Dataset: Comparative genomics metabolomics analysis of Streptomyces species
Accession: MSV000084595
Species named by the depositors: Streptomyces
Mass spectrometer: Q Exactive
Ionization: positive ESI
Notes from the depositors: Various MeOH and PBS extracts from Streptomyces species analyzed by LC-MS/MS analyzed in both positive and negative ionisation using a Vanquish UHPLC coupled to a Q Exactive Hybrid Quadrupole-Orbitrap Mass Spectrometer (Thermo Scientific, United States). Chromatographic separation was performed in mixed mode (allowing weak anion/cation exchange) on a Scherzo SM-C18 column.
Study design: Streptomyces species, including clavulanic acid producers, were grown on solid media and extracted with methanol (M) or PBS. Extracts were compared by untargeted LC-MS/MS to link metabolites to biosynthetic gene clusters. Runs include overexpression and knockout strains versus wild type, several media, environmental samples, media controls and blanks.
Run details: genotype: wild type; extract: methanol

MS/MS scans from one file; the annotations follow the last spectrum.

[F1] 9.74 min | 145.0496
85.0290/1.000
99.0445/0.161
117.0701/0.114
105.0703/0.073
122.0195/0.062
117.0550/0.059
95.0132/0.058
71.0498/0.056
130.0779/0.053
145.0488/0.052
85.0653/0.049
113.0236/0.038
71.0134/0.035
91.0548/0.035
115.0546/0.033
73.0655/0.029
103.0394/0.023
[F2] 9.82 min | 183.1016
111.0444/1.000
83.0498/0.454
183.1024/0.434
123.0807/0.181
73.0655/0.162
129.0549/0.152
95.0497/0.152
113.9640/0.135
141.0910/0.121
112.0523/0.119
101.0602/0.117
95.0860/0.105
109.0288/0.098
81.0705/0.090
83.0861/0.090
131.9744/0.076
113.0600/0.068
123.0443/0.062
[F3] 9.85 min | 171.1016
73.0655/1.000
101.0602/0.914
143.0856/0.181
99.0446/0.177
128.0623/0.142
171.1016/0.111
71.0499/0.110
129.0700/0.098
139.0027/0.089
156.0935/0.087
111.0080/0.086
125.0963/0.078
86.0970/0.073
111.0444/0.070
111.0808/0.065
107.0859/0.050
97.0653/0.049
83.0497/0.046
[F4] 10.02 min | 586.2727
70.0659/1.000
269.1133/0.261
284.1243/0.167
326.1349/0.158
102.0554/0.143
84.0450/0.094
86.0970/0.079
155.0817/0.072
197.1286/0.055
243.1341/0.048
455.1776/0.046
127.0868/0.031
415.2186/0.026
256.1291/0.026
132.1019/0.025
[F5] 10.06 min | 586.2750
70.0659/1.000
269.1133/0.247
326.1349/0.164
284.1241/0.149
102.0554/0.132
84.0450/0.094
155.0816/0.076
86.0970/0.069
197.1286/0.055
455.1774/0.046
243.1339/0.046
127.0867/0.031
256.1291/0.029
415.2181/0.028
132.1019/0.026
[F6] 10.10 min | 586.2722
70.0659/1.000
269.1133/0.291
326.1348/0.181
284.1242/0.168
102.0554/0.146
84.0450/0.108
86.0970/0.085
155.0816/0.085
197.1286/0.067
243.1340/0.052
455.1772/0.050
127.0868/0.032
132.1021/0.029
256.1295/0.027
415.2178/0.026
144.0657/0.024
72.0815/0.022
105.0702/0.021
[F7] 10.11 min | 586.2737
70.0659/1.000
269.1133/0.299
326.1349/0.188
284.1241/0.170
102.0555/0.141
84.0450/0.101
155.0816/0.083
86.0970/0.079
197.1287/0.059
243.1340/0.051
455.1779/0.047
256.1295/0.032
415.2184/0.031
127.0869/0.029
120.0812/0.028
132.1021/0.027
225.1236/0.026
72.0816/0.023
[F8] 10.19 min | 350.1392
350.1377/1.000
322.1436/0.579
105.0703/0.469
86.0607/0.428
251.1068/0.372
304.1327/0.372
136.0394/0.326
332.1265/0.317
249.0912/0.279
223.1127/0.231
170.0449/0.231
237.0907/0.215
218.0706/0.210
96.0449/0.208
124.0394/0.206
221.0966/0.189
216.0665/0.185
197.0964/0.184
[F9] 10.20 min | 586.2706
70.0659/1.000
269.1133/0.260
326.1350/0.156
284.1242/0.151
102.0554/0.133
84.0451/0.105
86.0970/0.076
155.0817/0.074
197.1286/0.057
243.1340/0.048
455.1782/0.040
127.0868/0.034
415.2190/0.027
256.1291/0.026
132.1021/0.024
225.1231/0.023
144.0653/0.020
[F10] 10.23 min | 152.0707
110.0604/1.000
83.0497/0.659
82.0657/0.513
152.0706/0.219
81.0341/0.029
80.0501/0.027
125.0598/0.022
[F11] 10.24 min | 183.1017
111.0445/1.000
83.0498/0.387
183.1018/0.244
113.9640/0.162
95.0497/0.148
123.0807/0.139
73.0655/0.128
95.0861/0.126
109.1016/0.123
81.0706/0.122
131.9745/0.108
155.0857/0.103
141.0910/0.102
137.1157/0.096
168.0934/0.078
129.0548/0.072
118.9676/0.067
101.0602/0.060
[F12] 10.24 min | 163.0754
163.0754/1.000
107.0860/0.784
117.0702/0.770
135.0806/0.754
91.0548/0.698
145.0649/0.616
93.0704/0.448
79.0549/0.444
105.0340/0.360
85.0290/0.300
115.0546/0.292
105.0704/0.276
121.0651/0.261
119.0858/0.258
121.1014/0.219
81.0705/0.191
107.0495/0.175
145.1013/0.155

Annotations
F1 (145.0496): Ion formula C6H9O4+; adduct and structure open.
Peak formulas, by exact mass: 71.0498 C4H7O+ (loss of C2H2O3) | 85.0290 C4H5O2+ (loss of C2H4O2) | 95.0132 C5H3O2+ (loss of CH6O2) | 99.0445 C5H7O2+ (loss of CH2O2) | 117.0550 C5H9O3+ (loss of CO) | 145.0488 C6H9O4+ (precursor)
F2 (183.1016): Ion formula C10H15O3+; adduct and structure open. Estimated probability 1.00.
Peak formulas, by exact mass: 73.0655 C4H9O+ (loss of C6H6O2) | 81.0705 C6H9+ (loss of C4H6O3) | 83.0498 C5H7O+ (loss of C5H8O2) | 83.0861 C6H11+ (loss of C4H4O3) | 95.0497 C6H7O+ (loss of C4H8O2) | 95.0860 C7H11+ (loss of C3H4O3) | 101.0602 C5H9O2+ (loss of C5H6O) | 109.0288 C6H5O2+ (loss of C4H10O) | 111.0444 C6H7O2+ (loss of C4H8O) | 113.0600 C6H9O2+ (loss of C4H6O) | 123.0443 C7H7O2+ (loss of C3H8O) | 123.0807 C8H11O+ (loss of C2H4O2) | 129.0549 C6H9O3+ (loss of C4H6) | 141.0910 C8H13O2+ (loss of C2H2O) | 183.1024 C10H15O3+ (precursor)
F3 (171.1016): Ion formula C9H15O3+; adduct and structure open. Estimated probability 0.99.
Peak formulas, by exact mass: 71.0499 C4H7O+ (loss of C5H8O2) | 73.0655 C4H9O+ (loss of C5H6O2) | 83.0497 C5H7O+ (loss of C4H8O2) | 97.0653 C6H9O+ (loss of C3H6O2) | 99.0446 C5H7O2+ (loss of C4H8O) | 101.0602 C5H9O2+ (loss of C4H6O) | 107.0859 C8H11+ (loss of CH2O2 + H2O) | 111.0444 C6H7O2+ (loss of C3H8O) | 111.0808 C7H11O+ (loss of C2H4O2) | 125.0963 C8H13O+ (loss of CH2O2) | 171.1016 C9H15O3+ (precursor)
F4 (586.2727): C25H40N5O11+; most likely C25H39N5O11 as [M+H]+. No structure assigned.
Peak formulas, by exact mass: 70.0659 C4H8N+ | 84.0450 C4H6NO+ | 86.0970 C5H12N+ | 102.0554 C4H8NO2+ | 155.0817 C7H11N2O2+ | 197.1286 C10H17N2O2+ | 243.1341 C11H19N2O4+ | 269.1133 C12H17N2O5+ | 284.1243 C12H18N3O5+ | 326.1349 C14H20N3O6+ | 455.1776 C19H27N4O9+ (loss of C6H13NO2)
F5 (586.2750): C25H40N5O11+; most likely C25H39N5O11 as [M+H]+. No structure assigned.
Peak formulas, by exact mass: 70.0659 C4H8N+ | 84.0450 C4H6NO+ | 86.0970 C5H12N+ | 102.0554 C4H8NO2+ | 155.0816 C7H11N2O2+ | 197.1286 C10H17N2O2+ | 243.1339 C11H19N2O4+ | 269.1133 C12H17N2O5+ | 284.1241 C12H18N3O5+ | 326.1349 C14H20N3O6+ | 455.1774 C19H27N4O9+ (loss of C6H13NO2)
F6 (586.2722): C25H40N5O11+; most likely C25H39N5O11 as [M+H]+. No structure assigned. Likely class: Carboxylic acids and derivatives. Estimated probability 0.97.
Peak formulas, by exact mass: 70.0659 C4H8N+ | 84.0450 C4H6NO+ | 86.0970 C5H12N+ | 102.0554 C4H8NO2+ | 155.0816 C7H11N2O2+ | 197.1286 C10H17N2O2+ | 243.1340 C11H19N2O4+ | 269.1133 C12H17N2O5+ | 284.1242 C12H18N3O5+ | 326.1348 C14H20N3O6+ | 455.1772 C19H27N4O9+ (loss of C6H13NO2)
F7 (586.2737): C25H40N5O11+; most likely C25H39N5O11 as [M+H]+. No structure assigned. Estimated probability 0.97.
Peak formulas, by exact mass: 70.0659 C4H8N+ | 84.0450 C4H6NO+ | 86.0970 C5H12N+ | 102.0555 C4H8NO2+ | 155.0816 C7H11N2O2+ | 197.1287 C10H17N2O2+ | 243.1340 C11H19N2O4+ | 269.1133 C12H17N2O5+ | 284.1241 C12H18N3O5+ | 326.1349 C14H20N3O6+ | 455.1779 C19H27N4O9+ (loss of C6H13NO2)
F8 (350.1392): Ion formula C21H20NO4+; adduct and structure open. Estimated probability 0.95.
Peak formulas, by exact mass: 86.0607 C4H8NO+ | 96.0449 C5H6NO+ | 105.0703 C8H9+ | 124.0394 C6H6NO2+ | 136.0394 C7H6NO2+ | 170.0449 C7H8NO4+ (loss of C14H12) | 197.0964 C14H13O+ (loss of C7H7NO3) | 216.0665 C12H10NO3+ (loss of C9H10O) | 221.0966 C16H13O+ (loss of C5H7NO3) | 223.1127 C16H15O+ (loss of C5H5NO3) | 237.0907 C16H13O2+ (loss of C5H7NO2) | 249.0912 C17H13O2+ (loss of C4H7NO2) | 251.1068 C17H15O2+ (loss of C4H5NO2) | 322.1436 C20H20NO3+ (loss of CO) | 350.1377 C21H20NO4+ (precursor)
F9 (586.2706): C25H40N5O11+; most likely C25H39N5O11 as [M+H]+. No structure assigned. Estimated probability 0.97.
Peak formulas, by exact mass: 70.0659 C4H8N+ | 84.0451 C4H6NO+ | 86.0970 C5H12N+ | 102.0554 C4H8NO2+ | 155.0817 C7H11N2O2+ | 197.1286 C10H17N2O2+ | 243.1340 C11H19N2O4+ | 269.1133 C12H17N2O5+ | 284.1242 C12H18N3O5+ | 326.1350 C14H20N3O6+ | 455.1782 C19H27N4O9+ (loss of C6H13NO2)
F10 (152.0707): Ion formula C8H10NO2+; adduct and structure open.
Peak formulas, by exact mass: 82.0657 C5H8N+ (loss of C3H2O2) | 83.0497 C5H7O+ (loss of C3H3NO) | 110.0604 C6H8NO+ (loss of C2H2O) | 152.0706 C8H10NO2+ (precursor)
F11 (183.1017): Ion formula C10H15O3+; adduct and structure open.
Structure candidates for C10H14O3 [M+H]+, most likely first: 4,5-dimethyl-2-(5-methylfuran-2-yl)-1,3-dioxolane, Cc1ccc(C2OC(C)C(C)O2)o1 (in silico), p=0.19 | [5-(cyclopropylmethoxymethyl)furan-2-yl]methanol, OCc1ccc(COCC2CC2)o1, p=0.03 | other, p=0.78
Peak formulas, by exact mass: 73.0655 C4H9O+ (loss of C6H6O2) | 81.0706 C6H9+ (loss of C4H6O3) | 83.0498 C5H7O+ (loss of C5H8O2) | 95.0497 C6H7O+ (loss of C4H8O2) | 95.0861 C7H11+ (loss of C3H4O3) | 101.0602 C5H9O2+ (loss of C5H6O) | 109.1016 C8H13+ (loss of C2H2O3) | 111.0445 C6H7O2+ (loss of C4H8O) | 123.0807 C8H11O+ (loss of C2H4O2) | 129.0548 C6H9O3+ (loss of C4H6) | 141.0910 C8H13O2+ (loss of C2H2O) | 183.1018 C10H15O3+ (precursor)
F12 (163.0754): Ion formula C10H11O2+; adduct and structure open.
Peak formulas, by exact mass: 79.0549 C6H7+ (loss of C4H4O2) | 81.0705 C6H9+ (loss of C4H2O2) | 85.0290 C4H5O2+ (loss of C6H6) | 91.0548 C7H7+ (loss of C3H4O2) | 93.0704 C7H9+ (loss of C3H2O2) | 105.0340 C7H5O+ (loss of C3H6O) | 105.0704 C8H9+ (loss of C2H2O2) | 107.0495 C7H7O+ (loss of C3H4O) | 107.0860 C8H11+ (loss of C2O2) | 115.0546 C9H7+ (loss of CH4O2) | 117.0702 C9H9+ (loss of CH2O2) | 119.0858 C9H11+ (loss of CO2) | 121.0651 C8H9O+ (loss of C2H2O) | 135.0806 C9H11O+ (loss of CO) | 145.0649 C10H9O+ (loss of H2O) | 163.0754 C10H11O2+ (precursor)
